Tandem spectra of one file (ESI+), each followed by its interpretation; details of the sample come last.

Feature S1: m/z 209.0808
91.0546 (5) [C7H7+]
93.0703 (16) [C7H9+]
105.0702 (4)
107.0495 (5) [C7H7O+]
121.0649 (27) [C8H9O+]
131.0492 (17) [C9H7O+]
134.0362 (5)
135.0440 (14) [C8H7O2+]
149.0596 (100) [C9H9O2+]
159.0439 (14) [C10H7O2+]
177.0545 (94) [C10H9O3+]
191.0701 (15) [C11H11O3+]
195.0651 (35) [C10H11O4+]
209.0809 (22) [C11H13O4+ precursor]
Which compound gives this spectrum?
Ion formula C11H13O4+; adduct and structure open. Estimated probability 1.00. Elutes at 900 s.

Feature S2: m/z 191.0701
77.0391 (3) [C6H5+]
79.0547 (3) [C6H7+]
91.0546 (3) [C7H7+]
95.0495 (4) [C6H7O+]
103.0545 (6) [C8H7+]
117.0700 (1) [C9H9+]
119.0857 (7) [C9H11+]
131.0491 (22) [C9H7O+]
132.0570 (3)
135.0804 (2) [C9H11O+]
149.0596 (3) [C9H9O2+]
159.0439 (100) [C10H7O2+]
163.0751 (1) [C10H11O2+]
191.0701 (71) [C11H11O3+ precursor]
What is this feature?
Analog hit: Sinapyl alcohol | COc1cc(C=CCO)cc(OC)c1O | [M+H-H2O]+ | delta -2.0157 | -H2. That gives C11H11O3+. The link is tentative. Elutes at 888 s.

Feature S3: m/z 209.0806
84.9602 (62)
85.9635 (10)
93.0703 (19) [C7H9+]
121.0649 (26) [C8H9O+]
125.9863 (12)
126.9900 (8)
131.0491 (14) [C9H7O+]
135.0440 (11) [C8H7O2+]
149.0596 (100) [C9H9O2+]
159.0439 (27) [C10H7O2+]
177.0545 (92) [C10H9O3+]
191.0700 (35) [C11H11O3+]
195.0651 (34) [C10H11O4+]
209.0809 (35) [C11H13O4+ precursor]
What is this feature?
Ion formula C11H13O4+; adduct and structure open. Estimated probability 1.00. Elutes at 859 s.

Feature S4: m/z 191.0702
79.0549 (3)
91.0546 (3)
95.0495 (4)
103.0546 (5) [C8H7+]
105.9633 (5)
113.9639 (8)
119.0856 (7) [C9H11+]
126.9720 (19)
131.0492 (22) [C9H7O+]
132.0571 (3)
140.9512 (8)
144.9826 (3)
159.0440 (100) [C10H7O2+]
191.0701 (71) [C11H11O3+ precursor]
What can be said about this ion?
Ion formula C11H11O3+; adduct and structure open. Estimated probability 1.00. Elutes at 847 s.

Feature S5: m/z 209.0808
84.9603 (10)
91.0546 (6) [C7H7+]
93.0703 (18) [C7H9+]
103.0548 (3)
107.0494 (6) [C7H7O+]
121.0650 (28) [C8H9O+]
131.0492 (14) [C9H7O+]
135.0441 (11) [C8H7O2+]
149.0596 (100) [C9H9O2+]
159.0439 (22) [C10H7O2+]
177.0545 (85) [C10H9O3+]
191.0702 (32) [C11H11O3+]
195.0652 (27) [C10H11O4+]
209.0809 (30) [C11H13O4+ precursor]
Identity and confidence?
Ion formula C11H13O4+; adduct and structure open. Estimated probability 1.00. Elutes at 874 s.

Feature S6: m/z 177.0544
77.0390 (3)
79.0548 (3)
91.0547 (21) [C7H7+]
93.0703 (54) [C7H9+]
95.0496 (9) [C6H7O+]
103.0545 (5) [C8H7+]
105.0702 (17) [C8H9+]
107.0494 (3)
121.0649 (30) [C8H9O+]
131.0492 (6) [C9H7O+]
145.0286 (3)
149.0596 (100) [C9H9O2+]
159.0439 (9) [C10H7O2+]
177.0545 (67) [C10H9O3+ precursor]
Which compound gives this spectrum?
Ion formula C10H9O3+; adduct and structure open. Class: Benzofurans. Estimated probability 1.00. Elutes at 900 s.

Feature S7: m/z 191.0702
77.0391 (2)
79.0548 (3)
91.0547 (3)
95.0496 (4) [C6H7O+]
103.0545 (5) [C8H7+]
113.9639 (5)
117.0700 (1)
119.0857 (7) [C9H11+]
131.0492 (21) [C9H7O+]
132.0569 (3)
135.0804 (3)
149.0598 (2)
159.0440 (100) [C10H7O2+]
191.0701 (69) [C11H11O3+ precursor]
Annotation?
Ion formula C11H11O3+; adduct and structure open. Estimated probability 1.00. Elutes at 852 s.

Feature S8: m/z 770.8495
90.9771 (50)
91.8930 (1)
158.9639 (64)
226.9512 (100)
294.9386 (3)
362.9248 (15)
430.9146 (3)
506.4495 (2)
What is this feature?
Unknown. Elutes at 730 s.

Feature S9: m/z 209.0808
84.9602 (4)
91.0548 (7) [C7H7+]
93.0704 (17) [C7H9+]
107.0492 (5) [C7H7O+]
121.0650 (26) [C8H9O+]
131.0493 (15) [C9H7O+]
135.0439 (10) [C8H7O2+]
149.0597 (100) [C9H9O2+]
159.0440 (16) [C10H7O2+]
177.0546 (84) [C10H9O3+]
185.9278 (3)
191.0703 (21) [C11H11O3+]
195.0653 (27) [C10H11O4+]
209.0811 (23) [C11H13O4+ precursor]
Which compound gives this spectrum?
Ion formula C11H13O4+; adduct and structure open. Estimated probability 1.00. Elutes at 895 s.

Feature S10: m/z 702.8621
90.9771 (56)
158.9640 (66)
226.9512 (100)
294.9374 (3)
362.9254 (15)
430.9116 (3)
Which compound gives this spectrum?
Unknown. Elutes at 831 s.

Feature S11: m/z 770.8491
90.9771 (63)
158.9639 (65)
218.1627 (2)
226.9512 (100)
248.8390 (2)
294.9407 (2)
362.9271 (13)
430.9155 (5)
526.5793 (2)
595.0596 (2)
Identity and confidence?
No confident match or formula. Elutes at 725 s.

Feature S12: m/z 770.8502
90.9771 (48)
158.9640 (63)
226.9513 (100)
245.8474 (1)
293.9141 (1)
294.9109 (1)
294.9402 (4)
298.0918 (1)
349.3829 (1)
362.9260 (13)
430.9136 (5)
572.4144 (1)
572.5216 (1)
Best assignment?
Unassigned. Elutes at 839 s.

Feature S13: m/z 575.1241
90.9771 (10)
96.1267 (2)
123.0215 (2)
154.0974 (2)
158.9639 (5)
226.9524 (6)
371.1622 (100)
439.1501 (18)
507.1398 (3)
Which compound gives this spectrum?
Not annotated. Elutes at 843 s.

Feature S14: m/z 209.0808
84.9602 (31)
91.0546 (6) [C7H7+]
93.0703 (17) [C7H9+]
107.0493 (6) [C7H7O+]
121.0649 (28) [C8H9O+]
125.9862 (7)
131.0492 (18) [C9H7O+]
135.0440 (12) [C8H7O2+]
149.0597 (100) [C9H9O2+]
159.0439 (27) [C10H7O2+]
177.0545 (88) [C10H9O3+]
191.0701 (38) [C11H11O3+]
195.0652 (34) [C10H11O4+]
209.0809 (32) [C11H13O4+ precursor]
Which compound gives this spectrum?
Ion formula C11H13O4+; adduct and structure open. Estimated probability 1.00. Elutes at 864 s.

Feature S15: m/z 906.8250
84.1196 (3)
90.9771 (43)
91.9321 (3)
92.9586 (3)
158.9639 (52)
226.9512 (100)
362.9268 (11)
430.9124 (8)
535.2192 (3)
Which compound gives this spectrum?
Unassigned. Elutes at 782 s.

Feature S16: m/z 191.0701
77.0391 (2) [C6H5+]
79.0547 (3) [C6H7+]
91.0546 (3) [C7H7+]
95.0495 (4) [C6H7O+]
103.0545 (5) [C8H7+]
113.9638 (3)
117.0699 (1) [C9H9+]
119.0856 (7) [C9H11+]
131.0491 (21) [C9H7O+]
132.0569 (3)
135.0804 (3) [C9H11O+]
149.0596 (3) [C9H9O2+]
159.0439 (100) [C10H7O2+]
191.0700 (73) [C11H11O3+ precursor]
Which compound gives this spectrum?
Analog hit: Sinapyl alcohol | COc1cc(C=CCO)cc(OC)c1O | [M+H-H2O]+ | delta -2.0157 | -H2. That gives C11H11O3+. The formula is firmer than the structure. Elutes at 857 s.

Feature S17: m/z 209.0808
84.9603 (18)
91.0547 (6) [C7H7+]
93.0703 (17) [C7H9+]
95.0496 (5) [C6H7O+]
107.0492 (5) [C7H7O+]
121.0649 (26) [C8H9O+]
131.0492 (15) [C9H7O+]
135.0440 (10) [C8H7O2+]
149.0596 (100) [C9H9O2+]
159.0439 (24) [C10H7O2+]
177.0545 (86) [C10H9O3+]
191.0701 (33) [C11H11O3+]
195.0652 (28) [C10H11O4+]
209.0809 (31) [C11H13O4+ precursor]
Annotation?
Ion formula C11H13O4+; adduct and structure open. Estimated probability 1.00. Elutes at 869 s.

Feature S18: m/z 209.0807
84.9603 (4)
91.0546 (5) [C7H7+]
93.0703 (16) [C7H9+]
107.0495 (4) [C7H7O+]
121.0649 (24) [C8H9O+]
131.0491 (13) [C9H7O+]
133.0648 (3)
135.0441 (12) [C8H7O2+]
149.0596 (100) [C9H9O2+]
159.0438 (17) [C10H7O2+]
177.0545 (88) [C10H9O3+]
191.0701 (24) [C11H11O3+]
195.0652 (28) [C10H11O4+]
209.0812 (20) [C11H13O4+ precursor]
Best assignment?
Ion formula C11H13O4+; adduct and structure open. Estimated probability 1.00. Elutes at 890 s.

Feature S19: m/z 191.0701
77.0391 (3) [C6H5+]
79.0548 (3) [C6H7+]
91.0547 (3) [C7H7+]
95.0495 (4) [C6H7O+]
103.0545 (5) [C8H7+]
117.0700 (2) [C9H9+]
119.0857 (7) [C9H11+]
131.0491 (22) [C9H7O+]
132.0570 (3)
135.0804 (3) [C9H11O+]
149.0597 (2) [C9H9O2+]
159.0439 (100) [C10H7O2+]
163.0752 (1) [C10H11O2+]
191.0701 (71) [C11H11O3+ precursor]
Best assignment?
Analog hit: Sinapyl alcohol | COc1cc(C=CCO)cc(OC)c1O | [M+H-H2O]+ | delta -2.0157 | -H2. Ion formula C11H11O3+. The formula is firmer than the structure. May be an in-source fragment of S17. Elutes at 868 s.

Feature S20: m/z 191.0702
77.0391 (2) [C6H5+]
79.0548 (3) [C6H7+]
91.0546 (3) [C7H7+]
95.0495 (4) [C6H7O+]
103.0545 (6) [C8H7+]
117.0700 (1) [C9H9+]
119.0856 (7) [C9H11+]
131.0491 (21) [C9H7O+]
132.0569 (3)
135.0804 (3) [C9H11O+]
149.0596 (3) [C9H9O2+]
159.0439 (100) [C10H7O2+]
163.0752 (1) [C10H11O2+]
191.0701 (72) [C11H11O3+ precursor]
What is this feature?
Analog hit: Sinapyl alcohol | COc1cc(C=CCO)cc(OC)c1O | [M+H-H2O]+ | delta -2.0157 | -H2. Ion formula C11H11O3+. The link is tentative. Possibly an in-source product of S14. Elutes at 863 s.

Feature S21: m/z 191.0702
77.0391 (2) [C6H5+]
79.0548 (3) [C6H7+]
91.0547 (3) [C7H7+]
95.0495 (4) [C6H7O+]
103.0546 (6) [C8H7+]
117.0699 (1) [C9H9+]
119.0857 (7) [C9H11+]
131.0491 (22) [C9H7O+]
132.0570 (3)
135.0805 (3) [C9H11O+]
149.0596 (2) [C9H9O2+]
159.0439 (100) [C10H7O2+]
163.0753 (1) [C10H11O2+]
191.0701 (73) [C11H11O3+ precursor]
Best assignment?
Level 3: related to the [M+H-H2O]+ ion of Sinapyl alcohol, COc1cc(C=CCO)cc(OC)c1O, with -H2 (-2.0157 Da). Ion formula C11H11O3+. The link is tentative. May be an in-source fragment of S18. Elutes at 894 s.

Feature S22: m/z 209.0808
84.9602 (5)
91.0546 (6) [C7H7+]
93.0703 (17) [C7H9+]
107.0493 (5) [C7H7O+]
121.0649 (25) [C8H9O+]
131.0491 (16) [C9H7O+]
134.0363 (4)
135.0440 (9) [C8H7O2+]
149.0596 (100) [C9H9O2+]
159.0439 (20) [C10H7O2+]
177.0545 (84) [C10H9O3+]
191.0700 (26) [C11H11O3+]
195.0651 (30) [C10H11O4+]
209.0810 (26) [C11H13O4+ precursor]
Which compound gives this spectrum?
Ion formula C11H13O4+; adduct and structure open. Estimated probability 1.00. Elutes at 884 s.

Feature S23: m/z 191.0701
77.0391 (3) [C6H5+]
79.0547 (3) [C6H7+]
91.0546 (3) [C7H7+]
95.0496 (4) [C6H7O+]
103.0545 (6) [C8H7+]
117.0700 (1) [C9H9+]
119.0857 (8) [C9H11+]
131.0491 (24) [C9H7O+]
132.0570 (3)
135.0804 (2) [C9H11O+]
149.0596 (2) [C9H9O2+]
159.0439 (100) [C10H7O2+]
163.0752 (1) [C10H11O2+]
191.0701 (73) [C11H11O3+ precursor]
Annotation?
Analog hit: Sinapyl alcohol | COc1cc(C=CCO)cc(OC)c1O | [M+H-H2O]+ | delta -2.0157 | -H2. That gives C11H11O3+. Treat the relationship as a lead only. Possibly an in-source product of S22. Elutes at 883 s.

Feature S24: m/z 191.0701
77.0391 (3) [C6H5+]
79.0548 (3) [C6H7+]
91.0547 (3) [C7H7+]
95.0495 (3) [C6H7O+]
103.0545 (6) [C8H7+]
117.0700 (1) [C9H9+]
119.0857 (8) [C9H11+]
131.0491 (22) [C9H7O+]
132.0569 (3)
135.0804 (3) [C9H11O+]
149.0596 (2) [C9H9O2+]
159.0439 (100) [C10H7O2+]
163.0751 (1) [C10H11O2+]
191.0701 (70) [C11H11O3+ precursor]
What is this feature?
Level 3: related to the [M+H-H2O]+ ion of Sinapyl alcohol, COc1cc(C=CCO)cc(OC)c1O, with -H2 (-2.0157 Da). Ion formula C11H11O3+. The link is tentative. Elutes at 873 s.

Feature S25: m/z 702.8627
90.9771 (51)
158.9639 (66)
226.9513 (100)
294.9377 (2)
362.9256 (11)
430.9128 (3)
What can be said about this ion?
Unassigned. Elutes at 765 s.

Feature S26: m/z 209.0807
84.9603 (8)
91.0547 (7) [C7H7+]
93.0703 (16) [C7H9+]
105.0702 (4)
107.0496 (5) [C7H7O+]
121.0649 (26) [C8H9O+]
131.0492 (16) [C9H7O+]
135.0441 (9) [C8H7O2+]
149.0596 (100) [C9H9O2+]
159.0440 (20) [C10H7O2+]
177.0545 (93) [C10H9O3+]
191.0701 (27) [C11H11O3+]
195.0651 (29) [C10H11O4+]
209.0810 (27) [C11H13O4+ precursor]
What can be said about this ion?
Ion formula C11H13O4+; adduct and structure open. Estimated probability 1.00. Elutes at 879 s.

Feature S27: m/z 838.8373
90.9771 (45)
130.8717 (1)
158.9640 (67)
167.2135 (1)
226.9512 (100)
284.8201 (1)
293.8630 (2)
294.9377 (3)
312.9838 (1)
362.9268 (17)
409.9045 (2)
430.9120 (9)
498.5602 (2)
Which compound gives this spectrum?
Unassigned. Elutes at 810 s.

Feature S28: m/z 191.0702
77.0391 (3)
79.0548 (2)
91.0546 (3)
95.0495 (4)
103.0545 (5) [C8H7+]
117.0699 (1)
119.0856 (7) [C9H11+]
131.0491 (23) [C9H7O+]
132.0569 (3)
135.0804 (3)
149.0596 (2)
159.0439 (100) [C10H7O2+]
163.0751 (1)
191.0701 (70) [C11H11O3+ precursor]
Which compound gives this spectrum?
Ion formula C11H11O3+; adduct and structure open. Estimated probability 1.00. Elutes at 878 s.

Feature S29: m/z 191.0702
77.0391 (2) [C6H5+]
79.0548 (3) [C6H7+]
91.0547 (3) [C7H7+]
95.0495 (4) [C6H7O+]
103.0546 (5) [C8H7+]
117.0700 (2) [C9H9+]
119.0857 (7) [C9H11+]
131.0491 (22) [C9H7O+]
132.0569 (3)
135.0804 (3) [C9H11O+]
149.0596 (2) [C9H9O2+]
159.0439 (100) [C10H7O2+]
163.0752 (1) [C10H11O2+]
191.0701 (72) [C11H11O3+ precursor]
What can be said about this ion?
Level 3: related to the [M+H-H2O]+ ion of Sinapyl alcohol, COc1cc(C=CCO)cc(OC)c1O, with -H2 (-2.0157 Da). That gives C11H11O3+. The formula is firmer than the structure. Elutes at 899 s.

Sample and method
Source: Stachytarpheta cayennensis
Mass spectrometer: Q Exactive
Sample: method: C18 reverse phase, positive mode, Q Exactive; material: plant; extract: methanol-water (4:1); latitude and longitude as deposited: 21.63 N, 158.05 W
Study: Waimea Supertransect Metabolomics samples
